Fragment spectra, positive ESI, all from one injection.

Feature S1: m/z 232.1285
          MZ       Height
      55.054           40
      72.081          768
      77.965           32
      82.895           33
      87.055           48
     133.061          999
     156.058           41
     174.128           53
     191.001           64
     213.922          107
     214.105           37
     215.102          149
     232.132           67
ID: Likely formula C9H17N3O4 ([M+H]+, ion C9H18N3O4+). Likely class: Carboxylic acids and derivatives. Confidence 0.99. It comes off at 2.4 min.
Peak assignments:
215.102 C9H15N2O4+
133.061 C4H9N2O3+
87.055 C3H7N2O+
72.081 C4H10N+
55.054 C4H7+
Ranked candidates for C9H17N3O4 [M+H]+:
H-Val-Asn-OH, CC(C)C(N)C(=O)NC(CC(N)=O)C(=O)O 48%
something else 52%

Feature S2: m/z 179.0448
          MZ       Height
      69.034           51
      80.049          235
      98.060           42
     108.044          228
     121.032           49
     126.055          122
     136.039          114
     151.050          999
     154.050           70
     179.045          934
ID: Ion formula C8H7N2O3+; adduct and structure open. Confidence 0.99. It comes off at 2.7 min.
Peak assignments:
179.045 C8H7N2O3+ precursor
151.050 C7H7N2O2+
136.039 C7H6NO2+
108.044 C6H6NO+
80.049 C5H6N+
69.034 C4H5O+
Ranked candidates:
4-(2,4-dioxo-1H-pyrimidin-5-yl)but-3-enoic acid, O=C(O)CC=Cc1c[nH]c(=O)[nH]c1=O as [M+H-H2O]+ 15%
3-(2,4-dioxo-1H-pyrimidin-5-yl)-2-methylprop-2-enoic acid, CC(=Cc1c[nH]c(=O)[nH]c1=O)C(=O)O as [M+H-H2O]+ 4%
5-(2-furanylmethylidene)imidazolidine-2,4-dione, O=C1NC(=O)C(=Cc2ccco2)N1 as [M+H]+ 3%
something else 78%

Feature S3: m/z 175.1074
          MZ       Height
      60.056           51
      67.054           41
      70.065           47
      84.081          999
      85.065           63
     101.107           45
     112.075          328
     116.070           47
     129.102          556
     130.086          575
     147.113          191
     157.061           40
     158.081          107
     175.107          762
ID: Likely formula C7H14N2O3 ([M+H]+, ion C7H15N2O3+). Likely class: Carboxylic acids and derivatives. Confidence 0.96. It comes off at 1.8 min.
Peak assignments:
175.107 C7H15N2O3+ precursor
158.081 C7H12NO3+
147.113 C6H15N2O2+
130.086 C6H12NO2+
129.102 C6H13N2O+
116.070 C5H10NO2+
112.075 C6H10NO+
101.107 C5H13N2+
85.065 C5H9O+
84.081 C5H10N+
70.065 C4H8N+
67.054 C5H7+

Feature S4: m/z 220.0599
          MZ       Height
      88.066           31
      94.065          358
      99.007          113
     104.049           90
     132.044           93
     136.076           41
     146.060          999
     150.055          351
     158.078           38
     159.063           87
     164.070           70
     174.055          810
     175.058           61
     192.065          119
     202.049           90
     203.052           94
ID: Ion formula C11H10NO4+; adduct and structure open. Confidence 1.00. It comes off at 7.5 min.
Peak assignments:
202.049 C11H8NO3+
192.065 C10H10NO3+
174.055 C10H8NO2+
164.070 C9H10NO2+
150.055 C8H8NO2+
146.060 C9H8NO+
136.076 C8H10NO+
132.044 C8H6NO+
104.049 C7H6N+
99.007 C4H3O3+

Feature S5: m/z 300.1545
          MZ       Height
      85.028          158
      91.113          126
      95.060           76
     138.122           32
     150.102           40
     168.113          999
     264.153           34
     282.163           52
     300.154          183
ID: Likely formula C13H21N3O5 ([M+H]+, ion C13H22N3O5+). Confidence 0.92. It comes off at 7.1 min.
Peak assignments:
300.154 C13H22N3O5+ precursor
168.113 C8H14N3O+
95.060 C5H7N2+
85.028 C4H5O2+
Ranked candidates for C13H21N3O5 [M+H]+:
CCC(=O)NCCc1cn(C2OC(CO)C(O)C2O)cn1 35%
something else 65%

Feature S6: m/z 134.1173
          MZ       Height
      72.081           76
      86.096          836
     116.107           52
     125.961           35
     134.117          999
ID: Ion formula C6H16NO2+; adduct and structure open. Likely class: Organonitrogen compounds. Confidence 1.00. It comes off at 2.7 min.
Peak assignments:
134.117 C6H16NO2+ precursor
116.107 C6H14NO+
86.096 C5H12N+
72.081 C4H10N+

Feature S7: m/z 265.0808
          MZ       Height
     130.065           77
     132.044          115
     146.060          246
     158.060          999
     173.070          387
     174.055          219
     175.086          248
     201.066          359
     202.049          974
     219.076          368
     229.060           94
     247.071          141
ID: Likely formula C12H12N2O5 ([M+H]+, ion C12H13N2O5+). Confidence 0.98. It comes off at 7.5 min.
Peak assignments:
247.071 C12H11N2O4+
229.060 C12H9N2O3+
219.076 C11H11N2O3+
202.049 C11H8NO3+
201.066 C11H9N2O2+
175.086 C10H11N2O+
174.055 C10H8NO2+
173.070 C10H9N2O+
158.060 C10H8NO+
146.060 C9H8NO+
132.044 C8H6NO+
130.065 C9H8N+
Ranked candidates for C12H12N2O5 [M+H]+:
NC(CC1(C(=O)O)C(=O)Nc2ccccc21)C(=O)O (in silico) 15%
something else 85%

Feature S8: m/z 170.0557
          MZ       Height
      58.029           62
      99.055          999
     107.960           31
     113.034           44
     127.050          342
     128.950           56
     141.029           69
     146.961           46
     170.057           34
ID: Likely formula C6H7N3O3 ([M+H]+, ion C6H8N3O3+). Confidence 0.85. It comes off at 4.1 min.
Peak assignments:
170.057 C6H8N3O3+ precursor
141.029 C5H5N2O3+
127.050 C5H7N2O2+
113.034 C4H5N2O2+
99.055 C4H7N2O+
58.029 C2H4NO+

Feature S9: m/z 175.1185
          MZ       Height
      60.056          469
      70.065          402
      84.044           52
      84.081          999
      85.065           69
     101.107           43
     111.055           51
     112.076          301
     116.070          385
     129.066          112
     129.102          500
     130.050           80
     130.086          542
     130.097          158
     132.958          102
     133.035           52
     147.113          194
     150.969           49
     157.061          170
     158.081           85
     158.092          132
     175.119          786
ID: Likely formula C6H14N4O2 ([M+H]+, ion C6H15N4O2+). Confidence 0.97. It comes off at 1.8 min.
Peak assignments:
175.119 C6H15N4O2+ precursor
158.092 C6H12N3O2+
130.097 C5H12N3O+
129.066 C5H9N2O2+
116.070 C5H10NO2+
111.055 C5H7N2O+
101.107 C5H13N2+
84.081 C5H10N+
84.044 C4H6NO+
70.065 C4H8N+
Ranked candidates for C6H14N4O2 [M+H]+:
Arginine, NC(N)=NCCCC(N)C(=O)O 24%
something else 76%

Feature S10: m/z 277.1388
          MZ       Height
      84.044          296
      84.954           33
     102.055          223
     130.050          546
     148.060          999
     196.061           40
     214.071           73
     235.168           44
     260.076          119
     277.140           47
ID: Ion formula C11H21N2O6+; adduct and structure open. Confidence 1.00. It comes off at 2.7 min.
Peak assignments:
277.140 C11H21N2O6+ precursor
214.071 C9H12NO5+
148.060 C5H10NO4+
130.050 C5H8NO3+
102.055 C4H8NO2+
84.044 C4H6NO+

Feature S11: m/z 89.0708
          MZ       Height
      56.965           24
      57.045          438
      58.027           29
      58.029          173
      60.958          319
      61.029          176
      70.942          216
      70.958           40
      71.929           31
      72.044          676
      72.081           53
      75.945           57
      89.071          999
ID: Ion formula C3H9N2O+; adduct and structure open. Possibly formed in the source. Confidence 1.00. It comes off at 2.4 min.
Peak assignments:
89.071 C3H9N2O+ precursor
72.044 C3H6NO+
58.029 C2H4NO+
57.045 C2H5N2+

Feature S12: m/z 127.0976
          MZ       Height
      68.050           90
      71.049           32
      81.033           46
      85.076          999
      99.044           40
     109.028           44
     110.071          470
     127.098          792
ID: Likely formula C5H10N4 ([M+H]+, ion C5H11N4+). Confidence 0.86. It comes off at 2.4 min.
Peak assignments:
127.098 C5H11N4+ precursor
110.071 C5H8N3+
85.076 C4H9N2+
68.050 C4H6N+
Ranked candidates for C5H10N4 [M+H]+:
2-(3-cyanopropyl)guanidine, N#CCCCN=C(N)N 49%
5,6-dihydro-1H-pyridazine-2-carboximidamide, N=C(N)N1C=CCCN1 4%
something else 47%

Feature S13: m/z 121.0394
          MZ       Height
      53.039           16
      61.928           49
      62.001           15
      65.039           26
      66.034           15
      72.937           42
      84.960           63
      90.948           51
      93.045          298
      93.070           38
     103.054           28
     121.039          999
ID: Ion formula C6H5N2O+; adduct and structure open. Confidence 1.00. It comes off at 3.6 min.
Peak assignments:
121.039 C6H5N2O+ precursor
93.045 C5H5N2+
66.034 C4H4N+
65.039 C5H5+
53.039 C4H5+
Ranked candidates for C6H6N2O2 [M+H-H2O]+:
Urocanic acid, O=C(O)C=Cc1cnc[nH]1 30%
something else 70%

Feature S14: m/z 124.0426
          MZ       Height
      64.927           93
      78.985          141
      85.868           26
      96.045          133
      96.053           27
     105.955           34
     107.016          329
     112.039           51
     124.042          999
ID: Ion formula C3H10NO2S+; adduct and structure open. Confidence 0.96. It comes off at 3.5 min.
Peak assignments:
124.042 C3H10NO2S+ precursor
107.016 C3H7O2S+
78.985 CH3O2S+

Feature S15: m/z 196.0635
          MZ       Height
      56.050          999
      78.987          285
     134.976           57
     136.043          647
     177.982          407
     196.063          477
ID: Likely formula C6H13NO4S ([M+H]+, ion C6H14NO4S+). Confidence 0.99. It comes off at 2.5 min.
Peak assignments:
196.063 C6H14NO4S+ precursor
136.043 C4H10NO2S+
56.050 C3H6N+
Ranked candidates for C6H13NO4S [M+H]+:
methyl 2-amino-4-methylsulfonylbutanoate, COC(=O)C(N)CCS(C)(=O)=O 43%
something else 57%

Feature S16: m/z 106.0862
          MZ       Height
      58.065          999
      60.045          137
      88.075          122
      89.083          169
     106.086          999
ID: Likely formula C4H11NO2 ([M+H]+, ion C4H12NO2+). Confidence 0.91. It comes off at 1.8 min.
Peak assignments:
106.086 C4H12NO2+ precursor
88.075 C4H10NO+
60.045 C2H6NO+
58.065 C3H8N+
Ranked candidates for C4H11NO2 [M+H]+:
2-hydroxy-N,N-dimethylethanamine oxide, C[N+](C)([O-])CCO 49%
something else 51%

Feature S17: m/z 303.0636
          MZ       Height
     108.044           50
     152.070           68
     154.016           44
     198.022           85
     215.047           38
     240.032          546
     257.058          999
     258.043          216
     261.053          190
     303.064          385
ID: Likely formula C11H14N2O6S ([M+H]+, ion C11H15N2O6S+). Confidence 0.99. It comes off at 7.2 min.
Peak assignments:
303.064 C11H15N2O6S+ precursor
261.053 C9H13N2O5S+
258.043 C10H12NO5S+
257.058 C10H13N2O4S+
240.032 C10H10NO4S+
198.022 C8H8NO3S+
154.016 C3H8NO4S+
152.070 C8H10NO2+
108.044 C6H6NO+
Ranked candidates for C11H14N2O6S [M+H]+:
CC(=O)Nc1ccc(O)c(S(=O)(=O)CC(N)C(=O)O)c1 (in silico) 16%
something else 84%

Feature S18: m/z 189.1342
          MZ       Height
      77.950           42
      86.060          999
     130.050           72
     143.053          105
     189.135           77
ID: Likely formula C7H16N4O2 ([M+H]+, ion C7H17N4O2+). Likely class: Carboxylic acids and derivatives. Confidence 0.92. It comes off at 1.8 min.
Peak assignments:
189.135 C7H17N4O2+ precursor
86.060 C4H8NO+

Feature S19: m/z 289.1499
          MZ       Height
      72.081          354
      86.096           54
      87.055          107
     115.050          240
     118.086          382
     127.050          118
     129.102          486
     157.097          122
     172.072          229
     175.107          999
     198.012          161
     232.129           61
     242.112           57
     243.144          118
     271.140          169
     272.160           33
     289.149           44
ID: Likely formula C11H20N4O5 ([M+H]+, ion C11H21N4O5+). Confidence 0.98. It comes off at 7.1 min.
Peak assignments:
289.149 C11H21N4O5+ precursor
271.140 C11H19N4O4+
243.144 C10H19N4O3+
242.112 C10H16N3O4+
232.129 C9H18N3O4+
175.107 C7H15N2O3+
172.072 C6H10N3O3+
157.097 C7H13N2O2+
129.102 C6H13N2O+
127.050 C5H7N2O2+
118.086 C5H12NO2+
115.050 C4H7N2O2+
87.055 C3H7N2O+
86.096 C5H12N+
72.081 C4H10N+
Ranked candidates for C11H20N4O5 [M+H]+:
CC(C)C(NC(=O)CNC(=O)CNC(=O)CN)C(=O)O (in silico) 22%
something else 78%

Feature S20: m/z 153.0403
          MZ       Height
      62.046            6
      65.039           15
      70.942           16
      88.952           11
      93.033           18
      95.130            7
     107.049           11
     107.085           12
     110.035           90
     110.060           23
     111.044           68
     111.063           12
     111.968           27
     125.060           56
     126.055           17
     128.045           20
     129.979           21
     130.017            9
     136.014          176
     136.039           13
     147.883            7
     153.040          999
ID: Likely formula C5H4N4O2 ([M+H]+, ion C5H5N4O2+). Confidence 0.94. It comes off at 7.2 min.
Peak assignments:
153.040 C5H5N4O2+ precursor
110.035 C4H4N3O+
Ranked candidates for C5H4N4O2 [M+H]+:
Oxypurinol, O=c1nc2[nH][nH]cc-2c(=O)[nH]1 39%
something else 61%

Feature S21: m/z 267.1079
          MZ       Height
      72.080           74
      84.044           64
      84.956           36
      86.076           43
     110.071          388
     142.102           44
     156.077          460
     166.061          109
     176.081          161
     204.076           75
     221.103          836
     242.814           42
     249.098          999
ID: Ion formula C11H15N4O4+; adduct and structure open. Confidence 1.00. It comes off at 2.7 min.
Peak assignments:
249.098 C11H13N4O3+
221.103 C10H13N4O2+
204.076 C10H10N3O2+
176.081 C9H10N3O+
166.061 C7H8N3O2+
156.077 C6H10N3O2+
110.071 C5H8N3+
84.044 C4H6NO+
72.080 C4H10N+
Ranked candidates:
O=C1CCC(C(=O)NC(Cc2cnc[nH]2)C(=O)O)N1 as [M+H]+ 6%
Glutamylhistidine, NC(CCC(=O)O)C(=O)NC(Cc1c[nH]cn1)C(=O)O as [M+H-H2O]+ 6%
something else 88%

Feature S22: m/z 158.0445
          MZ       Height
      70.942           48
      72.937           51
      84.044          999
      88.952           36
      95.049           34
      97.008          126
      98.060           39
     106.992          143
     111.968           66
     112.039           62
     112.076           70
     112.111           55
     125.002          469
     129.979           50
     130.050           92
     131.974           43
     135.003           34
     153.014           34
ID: Ion formula C6H8NO4+; adduct and structure open. Confidence 0.93. It comes off at 2.8 min.
Peak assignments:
130.050 C5H8NO3+
112.039 C5H6NO2+
84.044 C4H6NO+
Ranked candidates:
2-amino-5-formyloxy-5-oxopentanoic acid, NC(CCC(=O)OC=O)C(=O)O as [M+H-H2O]+ 18%
2-oxo-2-(5-oxopyrrolidin-2-yl)acetic acid, O=C1CCC(C(=O)C(=O)O)N1 as [M+H]+ 4%
something else 78%

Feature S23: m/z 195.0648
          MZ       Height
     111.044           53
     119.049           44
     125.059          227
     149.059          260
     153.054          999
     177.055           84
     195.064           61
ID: Ion formula C10H11O4+; adduct and structure open. Confidence 1.00. It comes off at 7.2 min.
Peak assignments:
195.064 C10H11O4+ precursor
177.055 C10H9O3+
153.054 C8H9O3+
149.059 C9H9O2+
125.059 C7H9O2+
119.049 C8H7O+
111.044 C6H7O2+

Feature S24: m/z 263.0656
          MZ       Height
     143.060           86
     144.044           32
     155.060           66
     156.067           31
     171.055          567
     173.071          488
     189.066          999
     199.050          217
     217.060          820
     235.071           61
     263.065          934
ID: Likely formula C12H10N2O5 ([M+H]+, ion C12H11N2O5+). Confidence 0.96. It comes off at 7.1 min.
Peak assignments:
263.065 C12H11N2O5+ precursor
235.071 C11H11N2O4+
217.060 C11H9N2O3+
199.050 C11H7N2O2+
189.066 C10H9N2O2+
173.071 C10H9N2O+
171.055 C10H7N2O+
155.060 C10H7N2+
143.060 C9H7N2+

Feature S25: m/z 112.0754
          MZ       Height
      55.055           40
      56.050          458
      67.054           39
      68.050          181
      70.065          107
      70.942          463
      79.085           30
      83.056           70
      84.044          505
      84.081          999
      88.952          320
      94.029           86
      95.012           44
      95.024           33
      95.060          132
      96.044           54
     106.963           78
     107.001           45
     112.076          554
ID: Ion formula C6H10NO+; adduct and structure open. Possibly formed in the source. Confidence 1.00. It comes off at 2.3 min.
Peak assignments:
112.076 C6H10NO+ precursor
96.044 C5H6NO+
84.081 C5H10N+
84.044 C4H6NO+
70.065 C4H8N+
68.050 C4H6N+
56.050 C3H6N+
55.055 C4H7+

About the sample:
Sample origin: Homo sapiens
Material: serum
Method: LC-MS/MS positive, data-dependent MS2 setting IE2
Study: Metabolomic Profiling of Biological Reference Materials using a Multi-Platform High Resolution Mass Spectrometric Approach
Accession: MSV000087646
